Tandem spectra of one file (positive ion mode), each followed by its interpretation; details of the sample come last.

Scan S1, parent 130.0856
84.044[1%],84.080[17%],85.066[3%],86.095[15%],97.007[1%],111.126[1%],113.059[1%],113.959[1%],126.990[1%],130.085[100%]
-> Composition C6H12NO2+; not identified further. Retention 20 s.
Assigned peaks: 84.044: C4H6NO+ loss of C2H6O; 84.080: C5H10N+ loss of CH2O2; 85.066: C5H9O+ loss of CH3NO; 86.095: C5H12N+ loss of CO2; 113.059: C6H9O2+ loss of NH3; 130.085: precursor

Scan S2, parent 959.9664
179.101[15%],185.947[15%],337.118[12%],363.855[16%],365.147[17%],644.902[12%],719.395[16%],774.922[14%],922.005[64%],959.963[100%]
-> Unassigned. Retention 58 s.

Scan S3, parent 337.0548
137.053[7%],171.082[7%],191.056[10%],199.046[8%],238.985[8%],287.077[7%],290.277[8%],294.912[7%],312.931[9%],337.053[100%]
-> Unassigned. Retention 70 s.

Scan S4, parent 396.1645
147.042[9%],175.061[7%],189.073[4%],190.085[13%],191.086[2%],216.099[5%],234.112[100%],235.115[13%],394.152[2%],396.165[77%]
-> Ion C19H26NO8+, likely [M+H]+ of C19H25NO8; structure open. Retention 78 s.
Chance of each structure for C19H25NO8 [M+H]+: CC(O)Cc1cc(=O)c2cc(OC3OC(CO)C(O)C(O)C3O)ccc2n1C (in silico) 0.12; other 0.88
Assigned peaks: 147.042: C9H7O2+; 175.061: C7H11O5+; 190.085: C11H12NO2+; 216.099: C13H14NO2+; 234.112: C13H16NO3+; 396.165: precursor

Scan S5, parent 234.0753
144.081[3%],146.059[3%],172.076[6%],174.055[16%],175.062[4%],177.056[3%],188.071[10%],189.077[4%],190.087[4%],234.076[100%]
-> Ion C12H12NO4+, likely [M+H]+ of C12H11NO4; structure open. Retention 81 s.
Assigned peaks: 144.081: C10H10N+ loss of C2H2O4; 146.059: C9H8NO+ loss of C3H4O3; 172.076: C11H10NO+ loss of CH2O3; 174.055: C10H8NO2+ loss of C2H4O2; 188.071: C11H10NO2+ loss of CH2O2; 190.087: C11H12NO2+ loss of CO2; 234.076: precursor

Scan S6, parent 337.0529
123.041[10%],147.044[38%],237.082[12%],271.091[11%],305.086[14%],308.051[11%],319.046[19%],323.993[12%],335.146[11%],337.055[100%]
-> No annotation. Retention 86 s.

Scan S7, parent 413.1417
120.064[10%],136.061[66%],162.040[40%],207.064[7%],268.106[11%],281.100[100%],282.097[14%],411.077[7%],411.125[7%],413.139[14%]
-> Formula C15H20N6O8, ion [M+H]+. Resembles N6-Threonylcarbamoyladenosine (CC(O)C(NC(=O)Nc1ncnc2c1ncn2C1OC(CO)C(O)C1O)C(=O)O) but not peak for peak; possibly an isomer. Retention 90 s.

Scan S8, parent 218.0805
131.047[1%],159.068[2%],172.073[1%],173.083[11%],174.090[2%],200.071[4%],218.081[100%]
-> Composition C12H12NO3+; not identified further. Likely class: Quinolines and derivatives. Retention 93 s.
Assigned peaks: 131.047: C9H7O+ loss of C3H5NO2; 174.090: C11H12NO+ loss of CO2; 200.071: C12H10NO2+ loss of H2O; 218.081: precursor

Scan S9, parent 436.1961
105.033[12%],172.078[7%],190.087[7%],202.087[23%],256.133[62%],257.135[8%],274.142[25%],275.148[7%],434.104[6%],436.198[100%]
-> Ion C22H30NO8+, likely [M+H]+ of C22H29NO8; structure open. Likely class: Quinolines and derivatives. Retention 100 s.
Assigned peaks: 105.033: C7H5O+; 190.087: C11H12NO2+; 202.087: C12H12NO2+; 256.133: C16H18NO2+; 274.142: C16H20NO3+; 275.148: C13H23O6+; 436.198: precursor

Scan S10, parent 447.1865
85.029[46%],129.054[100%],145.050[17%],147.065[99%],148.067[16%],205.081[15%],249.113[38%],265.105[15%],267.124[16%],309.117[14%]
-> Ion C20H31O11+, likely [M+H]+ of C20H30O11; structure open. Retention 105 s.
Assigned peaks: 85.029: C4H5O2+; 129.054: C6H9O3+; 145.050: C6H9O4+; 147.065: C6H11O4+; 249.113: C14H17O4+; 265.105: C14H17O5+; 267.124: C14H19O5+; 309.117: C12H21O9+

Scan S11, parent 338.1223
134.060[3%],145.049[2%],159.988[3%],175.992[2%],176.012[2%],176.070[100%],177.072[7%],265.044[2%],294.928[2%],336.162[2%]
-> Ion C16H20NO7+, likely [M+H]+ of C16H19NO7; structure open. Retention 107 s.
Chance of each structure for C16H19NO7 [M+H]+: Cn1c(=O)cc(OC2OC(CO)C(O)C(O)C2O)c2ccccc21 (in silico) 0.14; other 0.86
Assigned peaks: 176.070: C10H10NO2+

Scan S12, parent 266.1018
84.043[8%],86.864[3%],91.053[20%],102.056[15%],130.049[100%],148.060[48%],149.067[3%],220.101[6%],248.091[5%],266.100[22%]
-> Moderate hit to N-Phenylacetylglutamic acid, O=C(O)CCC(NC(=O)Cc1ccccc1)C(=O)O; C13H15NO5 as [M+H]+. The formula is firmer than the structure. Belongs to Organic acids and derivatives > Carboxylic acids and derivatives. Retention 115 s.
Assigned peaks: 84.043: C4H6NO+; 91.053: C7H7+; 102.056: C4H8NO2+; 130.049: C5H8NO3+; 148.060: C5H10NO4+; 266.100: precursor

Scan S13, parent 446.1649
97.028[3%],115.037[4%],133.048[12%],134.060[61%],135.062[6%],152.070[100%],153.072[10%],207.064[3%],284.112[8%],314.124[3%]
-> Ion C19H28NO11+, likely [M+H]+ of C19H27NO11; structure open. Retention 135 s.
Chance of each structure for C19H27NO11 [M+H]+: Lucuminamide, NC(=O)C(OC1OC(COC2OCC(O)C(O)C2O)C(O)C(O)C1O)c1ccccc1 0.07; CNc1ccccc1C(=O)OC1OC(COC2OCC(O)C(O)C2O)C(O)C(O)C1O (in silico) 0.05; CNc1ccccc1C(=O)OC1OC(COC2OCC(O)(CO)C2O)C(O)C(O)C1O (in silico) 0.03; other 0.85
Assigned peaks: 115.037: C5H7O3+; 133.048: C5H9O4+; 134.060: C8H8NO+; 152.070: C8H10NO2+; 284.112: C13H18NO6+

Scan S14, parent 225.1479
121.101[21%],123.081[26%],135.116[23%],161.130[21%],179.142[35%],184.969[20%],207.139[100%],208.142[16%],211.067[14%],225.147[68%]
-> Composition C13H21O3+; not identified further. Retention 136 s.
Assigned peaks: 121.101: C9H13+; 123.081: C8H11O+; 135.116: C10H15+ loss of C3H6O3; 179.142: C12H19O+ loss of CH2O2; 207.139: C13H19O2+ loss of H2O; 225.147: precursor

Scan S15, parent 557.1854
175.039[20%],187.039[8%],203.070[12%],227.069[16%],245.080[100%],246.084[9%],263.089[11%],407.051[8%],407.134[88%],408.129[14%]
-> Ion C25H33O14+, likely [M+H]+ of C25H32O14; structure open. Likely class: Coumarins and derivatives. Retention 139 s.
Chance of each structure for C25H32O14 [M+H]+: CC1(C)Oc2ccc3ccc(=O)oc3c2C(OC2OCC(O)C(O)C2O)C1OC1OC(CO)C(O)C(O)C1O (in silico) 0.09; CC1(C)Oc2ccc3ccc(=O)oc3c2C(O)C1OC1OC(COC2OCC(O)(CO)C2O)C(O)C(O)C1O 0.07; CC(C)(OC1OC(COC2OCC(O)(CO)C2O)C(O)C(O)C1O)C1Oc2ccc3ccc(=O)oc3c2C1O 0.05; other 0.79
Assigned peaks: 175.039: C10H7O3+; 187.039: C11H7O3+; 203.070: C12H11O3+; 227.069: C14H11O3+; 245.080: C14H13O4+; 263.089: C14H15O5+; 407.134: C20H23O9+

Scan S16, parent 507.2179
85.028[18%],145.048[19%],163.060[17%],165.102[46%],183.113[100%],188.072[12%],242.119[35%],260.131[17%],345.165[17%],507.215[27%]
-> Composition C21H35N2O12+; not identified further. Retention 146 s.
Assigned peaks: 85.028: C4H5O2+; 145.048: C6H9O4+; 163.060: C6H11O5+; 165.102: C9H13N2O+; 183.113: C9H15N2O2+; 188.072: C11H10NO2+; 242.119: C15H16NO2+; 345.165: C15H25N2O7+; 507.215: precursor

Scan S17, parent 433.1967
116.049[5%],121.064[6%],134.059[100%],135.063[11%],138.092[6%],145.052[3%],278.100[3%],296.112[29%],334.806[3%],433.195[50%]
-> Ion C22H29N2O7+, likely [M+H]+ of C22H28N2O7; structure open. Retention 153 s.
Chance of each structure for C22H28N2O7 [M+H]+: CNc1ccccc1C(=O)OCC1OC(Oc2ccc(CCN)cc2)C(O)C(O)C1O (in silico) 0.19; other 0.81
Assigned peaks: 116.049: C8H6N+; 121.064: C8H9O+; 134.059: C8H8NO+; 138.092: C8H12NO+; 296.112: C14H18NO6+; 433.195: precursor

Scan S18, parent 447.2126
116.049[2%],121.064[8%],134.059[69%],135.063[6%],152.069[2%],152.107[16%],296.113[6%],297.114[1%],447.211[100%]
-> Ion C23H31N2O7+, likely [M+H]+ of C23H30N2O7; structure open. Likely class: Benzene and substituted derivatives. Retention 159 s.
Chance of each structure for C23H30N2O7 [M+H]+: CNCCc1ccc(OC2OC(COC(=O)c3ccccc3NC)C(O)C(O)C2O)cc1 (in silico) 0.18; other 0.82
Assigned peaks: 121.064: C8H9O+; 134.059: C8H8NO+; 152.107: C9H14NO+; 296.113: C14H18NO6+; 447.211: precursor

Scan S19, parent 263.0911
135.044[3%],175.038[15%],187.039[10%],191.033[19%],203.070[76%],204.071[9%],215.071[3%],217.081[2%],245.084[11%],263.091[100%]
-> Ion C14H15O5+, likely [M+H]+ of C14H14O5; structure open. Likely class: Coumarins and derivatives. Retention 162 s.
Chance of each structure for C14H14O5 [M+H]+: Khellactone, CC1(C)Oc2ccc3ccc(=O)oc3c2C(O)C1O 0.30; CC1(C)Oc2c(ccc3ccc(=O)oc23)C(O)C1O 0.13; CC1(C)Oc2cc3oc(=O)ccc3cc2C(O)C1O 0.06; CC1(C)Oc2ccc3c(=O)ccoc3c2C(O)C1O 0.05; other 0.46
Assigned peaks: 135.044: C8H7O2+; 175.038: C10H7O3+ loss of C4H8O2; 187.039: C11H7O3+ loss of C3H8O2; 191.033: C10H7O4+ loss of C4H8O; 203.070: C12H11O3+ loss of C2H4O2; 215.071: C13H11O3+ loss of CH4O2; 263.091: precursor

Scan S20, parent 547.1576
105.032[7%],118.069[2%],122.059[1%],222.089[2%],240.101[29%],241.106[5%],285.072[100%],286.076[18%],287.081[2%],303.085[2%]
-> Ion C28H28NaO10+, likely [2M+Na]+ of C14H14O5; structure open. Likely class: Coumarins and derivatives. This ion alone may not settle the call. Retention 162 s.
Assigned peaks: 105.032: C7H5O+

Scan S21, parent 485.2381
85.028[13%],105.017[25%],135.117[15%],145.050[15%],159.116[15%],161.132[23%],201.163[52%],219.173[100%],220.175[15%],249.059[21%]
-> Composition C24H37O10+; not identified further. Likely class: Prenol lipids. Retention 165 s.
Assigned peaks: 85.028: C4H5O2+; 105.017: C3H5O4+; 135.117: C10H15+; 145.050: C6H9O4+; 159.116: C12H15+; 161.132: C12H17+; 201.163: C15H21+; 219.173: C15H23O+; 249.059: C9H13O8+

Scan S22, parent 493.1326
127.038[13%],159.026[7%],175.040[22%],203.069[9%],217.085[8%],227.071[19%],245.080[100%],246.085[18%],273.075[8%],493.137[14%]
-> Composition C23H25O12+; not identified further. Likely class: Coumarins and derivatives. Retention 172 s.
Assigned peaks: 127.038: C6H7O3+; 175.040: C10H7O3+; 203.069: C12H11O3+; 217.085: C13H13O3+; 227.071: C14H11O3+; 245.080: C14H13O4+; 273.075: C15H13O5+; 493.137: precursor

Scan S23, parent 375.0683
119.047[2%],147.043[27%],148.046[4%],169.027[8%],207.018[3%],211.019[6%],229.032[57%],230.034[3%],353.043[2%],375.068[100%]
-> Ion C16H16NaO9+, likely [M+Na]+ of C16H16O9; structure open. Retention 174 s.
Chance of each structure for C16H16O9 [M+Na]+: COC(=O)C(CC(=O)O)C(OC(=O)C=Cc1ccc(O)cc1)C(=O)O (in silico) 0.10; COC(=O)CC(C(=O)O)C(OC(=O)C=Cc1ccc(O)cc1)C(=O)O 0.09; other 0.81
Assigned peaks: 211.019: C7H8NaO6+; 375.068: precursor

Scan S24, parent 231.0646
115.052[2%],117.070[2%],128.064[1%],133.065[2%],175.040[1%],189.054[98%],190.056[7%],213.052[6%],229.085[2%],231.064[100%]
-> Ion C13H11O4+, likely [M+H]+ of C13H10O4; structure open. Retention 177 s.
Chance of each structure for C13H10O4 [M+H]+: 7-hydroxy-6-(3-oxobut-1-en-1-yl)-2H-chromen-2-one, CC(=O)C=Cc1cc2ccc(=O)oc2cc1O 0.30; 7-hydroxy-3-[(E)-3-oxobut-1-enyl]chromen-2-one, CC(=O)C=Cc1cc2ccc(O)cc2oc1=O 0.05; other 0.65
Assigned peaks: 189.054: C11H9O3+ loss of C2H2O; 213.052: C13H9O3+ loss of H2O; 231.064: precursor

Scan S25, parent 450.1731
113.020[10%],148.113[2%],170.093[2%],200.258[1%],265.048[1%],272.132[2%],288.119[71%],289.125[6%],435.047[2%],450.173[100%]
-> Ion C20H29NNaO9+, likely [M+Na]+ of C20H29NO9; structure open. Retention 179 s.
Assigned peaks: 113.020: C3H6NaO3+; 288.119: C14H19NNaO4+; 450.173: precursor

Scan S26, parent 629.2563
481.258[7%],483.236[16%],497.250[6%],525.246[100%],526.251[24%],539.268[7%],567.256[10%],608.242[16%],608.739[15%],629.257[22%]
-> Ion C31H42NaO12+, likely [M+Na]+ of C31H42O12; structure open. Retention 225 s.
Assigned peaks: 567.256: C30H40NaO9+ loss of CH2O3; 629.257: precursor

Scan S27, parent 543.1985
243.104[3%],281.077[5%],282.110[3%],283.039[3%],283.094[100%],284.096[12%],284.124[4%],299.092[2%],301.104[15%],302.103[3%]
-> Composition C30H32NaO8+; not identified further. Retention 236 s.
Assigned peaks: 281.077: C15H14NaO4+

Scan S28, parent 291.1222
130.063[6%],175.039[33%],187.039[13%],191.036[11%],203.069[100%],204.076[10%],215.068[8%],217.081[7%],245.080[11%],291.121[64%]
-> Ion C16H19O5+, likely [M+H]+ of C16H18O5; structure open. Likely class: Coumarins and derivatives. Retention 238 s.
Chance of each structure for C16H18O5 [M+H]+: CCOC1c2c(ccc3ccc(=O)oc23)OC(C)(C)C1O 0.46; other 0.54
Assigned peaks: 175.039: C10H7O3+; 187.039: C11H7O3+; 203.069: C12H11O3+ loss of C4H8O2; 215.068: C13H11O3+ loss of C3H8O2; 245.080: C14H13O4+ loss of C2H6O; 291.121: precursor

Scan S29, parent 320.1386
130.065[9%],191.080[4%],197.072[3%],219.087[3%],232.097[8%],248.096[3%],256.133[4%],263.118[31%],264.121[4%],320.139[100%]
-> Ion C19H18N3O2+, likely [M+H]+ of C19H17N3O2; structure open. Retention 247 s.
Assigned peaks: 130.065: C9H8N+; 191.080: C10H11N2O2+; 197.072: C12H9N2O+; 263.118: C17H15N2O+ loss of C2H3NO; 320.139: precursor

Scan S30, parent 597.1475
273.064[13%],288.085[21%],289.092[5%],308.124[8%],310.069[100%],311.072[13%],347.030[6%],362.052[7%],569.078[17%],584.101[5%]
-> Composition C30H26N2NaO10+; not identified further. Retention 251 s.
Assigned peaks: 308.124: C17H19NNaO3+

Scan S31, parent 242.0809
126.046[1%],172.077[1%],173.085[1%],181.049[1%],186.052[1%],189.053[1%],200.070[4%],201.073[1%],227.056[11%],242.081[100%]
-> Ion C14H12NO3+, likely [M+H]+ of C14H11NO3; structure open. Likely class: Quinolines and derivatives. Retention 255 s.
Chance of each structure for C14H11NO3 [M+H]+: 1,3-dihydroxy-N-methylacridone, Cn1c2ccccc2c(=O)c2c(O)cc(O)cc21 0.49; 3,8-dihydroxy-5-methylphenanthridin-6-one, Cn1c(=O)c2cc(O)ccc2c2ccc(O)cc21 0.06; 1,3-dihydroxy-8-methyl-10H-acridin-9-one, Cc1cccc2[nH]c3cc(O)cc(O)c3c(=O)c12 0.05; other 0.40
Assigned peaks: 172.077: C11H10NO+ loss of C3H2O2; 189.053: C11H9O3+ loss of C3H3N; 200.070: C12H10NO2+ loss of C2H2O; 242.081: precursor

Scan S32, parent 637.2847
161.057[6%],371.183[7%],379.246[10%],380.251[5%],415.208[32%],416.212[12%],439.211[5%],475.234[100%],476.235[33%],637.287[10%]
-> Ion C32H45O13+, likely [M+H]+ of C32H44O13; structure open. Retention 257 s.
Assigned peaks: 371.183: C22H27O5+; 379.246: C22H35O5+; 415.208: C24H31O6+; 439.211: C26H31O6+; 475.234: C26H35O8+; 637.287: precursor

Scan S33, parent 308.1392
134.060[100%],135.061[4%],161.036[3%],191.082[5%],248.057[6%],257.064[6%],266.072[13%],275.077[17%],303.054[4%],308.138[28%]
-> Ion C18H18N3O2+, likely [M+H]+ of C18H17N3O2; structure open. Retention 282 s.
Chance of each structure for C18H17N3O2 [M+H]+: Anitrazafen, COc1ccc(-c2nnc(C)nc2-c2ccc(OC)cc2)cc1 0.37; CNc1ccccc1C(=O)NCC(=O)c1c[nH]c2ccccc12 (in silico) 0.07; other 0.56
Assigned peaks: 134.060: C8H8NO+; 191.082: C10H11N2O2+; 308.138: precursor

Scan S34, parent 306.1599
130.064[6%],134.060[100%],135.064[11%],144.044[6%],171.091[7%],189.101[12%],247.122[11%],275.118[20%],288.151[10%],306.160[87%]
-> Ion C19H20N3O+, likely [M+H]+ of C19H19N3O; structure open. Retention 288 s.
Assigned peaks: 130.064: C9H8N+; 134.060: C8H8NO+; 144.044: C9H6NO+; 171.091: C11H11N2+; 189.101: C11H13N2O+; 247.122: C17H15N2+ loss of C2H5NO; 275.118: C18H15N2O+ loss of CH5N; 288.151: C19H18N3+ loss of H2O; 306.160: precursor

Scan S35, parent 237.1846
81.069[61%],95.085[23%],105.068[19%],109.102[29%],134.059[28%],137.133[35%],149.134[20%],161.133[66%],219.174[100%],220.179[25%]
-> Ion C15H25O2+, likely [M+H]+ of C15H24O2; structure open. Retention 312 s.
Assigned peaks: 81.069: C6H9+; 95.085: C7H11+; 109.102: C8H13+; 137.133: C10H17+; 161.133: C12H17+ loss of C3H8O2; 219.174: C15H23O+ loss of H2O

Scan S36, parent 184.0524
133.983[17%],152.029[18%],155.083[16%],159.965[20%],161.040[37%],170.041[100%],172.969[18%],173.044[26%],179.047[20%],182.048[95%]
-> No confident match or formula. Retention 334 s.

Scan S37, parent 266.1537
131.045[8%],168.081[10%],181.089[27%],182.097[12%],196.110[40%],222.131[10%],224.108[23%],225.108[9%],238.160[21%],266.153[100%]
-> Composition C18H20NO+; not identified further. Retention 351 s.
Assigned peaks: 168.081: C12H10N+ loss of C6H10O; 182.097: C13H12N+ loss of C5H8O; 196.110: C14H14N+ loss of C4H6O; 224.108: C15H14NO+ loss of C3H6; 238.160: C17H20N+ loss of CO; 266.153: precursor

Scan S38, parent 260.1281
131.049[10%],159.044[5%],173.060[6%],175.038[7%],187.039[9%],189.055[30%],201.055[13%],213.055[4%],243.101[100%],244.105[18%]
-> Composition C15H18NO3+; not identified further. Likely class: Coumarins and derivatives. Retention 363 s.
Assigned peaks: 131.049: C9H7O+; 159.044: C10H7O2+; 173.060: C11H9O2+ loss of C4H9NO; 175.038: C10H7O3+ loss of C5H11N; 187.039: C11H7O3+ loss of C4H11N; 189.055: C11H9O3+ loss of C4H9N; 201.055: C12H9O3+ loss of C3H9N; 243.101: C15H15O3+ loss of NH3

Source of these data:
Species: Citrus sinensis
Acquired on: maXis 4G
Preparation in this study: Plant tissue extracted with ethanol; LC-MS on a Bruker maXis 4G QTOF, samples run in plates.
Material: Roots
Strain: Ruby Red
Hlb disease rating: 3
Genotype: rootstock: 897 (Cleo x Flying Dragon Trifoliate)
Health: Non-Survivor
Data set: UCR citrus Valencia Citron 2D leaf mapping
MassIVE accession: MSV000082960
